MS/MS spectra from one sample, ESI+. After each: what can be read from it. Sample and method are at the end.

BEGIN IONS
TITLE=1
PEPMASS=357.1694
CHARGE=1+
255.1376 999 C17H19O2+
237.1271 810 C17H17O+
222.1036 241 C16H14O+•
109.0654 222 C7H9O+
181.1012 188 C14H13+
213.1263 138
204.0937 118 C16H12+•
159.0808 106 C11H11O+
227.1431 104 C16H19O+
199.1115 103 C14H15O+
209.1327 97 C16H17+
146.0730 90
145.0650 89 C10H9O+
219.1166 84 C17H15+
81.0704 82 C6H9+
195.1174 70 C15H15+
297.1847 64
211.1124 63 C15H15O+
194.1087 38
167.0852 36
297.1487 35
240.1133 34
157.1014 31
165.0696 31
179.0849 31
173.0961 29
193.1021 28
207.0801 28
END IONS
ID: Composition C21H25O5+; not identified further. Confidence 0.99. Energy setting: 27.5.

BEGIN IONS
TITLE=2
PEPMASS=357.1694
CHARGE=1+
357.1690 999 precursor
237.1273 827 C17H17O+
222.1039 322 C16H14O+•
209.1326 230 C16H17+
194.1090 162 C15H14+•
179.0854 142 C14H11+
297.1481 113 C19H21O3+ loss of C2H4O2
181.1007 110 C14H13+
221.0957 100 C16H13O+
167.0858 98 C13H11+
131.0853 94 C10H11+
133.1014 88 C10H13+
195.1169 75 C15H15+
165.0693 68 C13H9+
195.0801 68 C14H11O+
219.1170 67 C17H15+
180.0935 59
209.0962 58 C15H13O+
208.0877 54
137.0594 49 C8H9O2+
297.1839 47
207.0804 46 C15H11O+
204.0929 45
193.1013 44 C15H13+
227.1432 44 C16H19O+
119.0858 43 C9H11+
192.0931 43
105.0336 39 C7H5O+
END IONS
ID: Composition C21H25O5+; not identified further. Confidence 0.92. Energy setting: 27.5.
Chance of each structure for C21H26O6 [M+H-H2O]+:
- C=C1CC23CC1(O)CCC2=C1C=CC(O)C(C)(C(=O)OC)C1C3C(=O)OC, p=6%
- Caulerpenyne, CC(=O)OC=CC(=COC(C)=O)C(CC=C(C)C#CC=C(C)C)OC(C)=O, p=6%
- something else, p=88%

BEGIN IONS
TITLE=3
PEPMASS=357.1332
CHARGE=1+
357.1330 999 precursor
311.0918 49 C18H15O5+ loss of C2H6O
298.0844 48 C17H14O5+•
312.1004 33 C18H16O5+•
325.1068 26 C19H17O5+ loss of CH4O
340.2484 22
283.0963 21 C17H15O4+ loss of C3H6O2
339.1228 21 C20H19O5+ loss of H2O
285.0758 18 C16H13O5+ loss of C4H8O
341.1029 16 C19H17O6+ loss of CH4
67.0548 10 C5H7+
91.0548 10 C7H7+
105.0701 10 C8H9+
121.1013 10 C9H13+
93.0703 9 C7H9+
95.0859 9 C7H11+
342.1098 9 C19H18O6+•
105.0337 8 C7H5O+
107.0857 8 C8H11+
313.1057 7
81.0704 6 C6H9+
119.0860 6 C9H11+
145.1010 6 C11H13+
277.2166 6
88.0932 5
135.1169 5 C10H15+
147.0440 5 C9H7O2+
205.0856 5 C12H13O3+
END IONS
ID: Composition C20H21O6+; not identified further. Confidence 0.97. Energy setting: 27.5.

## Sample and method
Source given for the study: Taxus wallichiana var. chinensis
MS platform: Q Exactive
Title: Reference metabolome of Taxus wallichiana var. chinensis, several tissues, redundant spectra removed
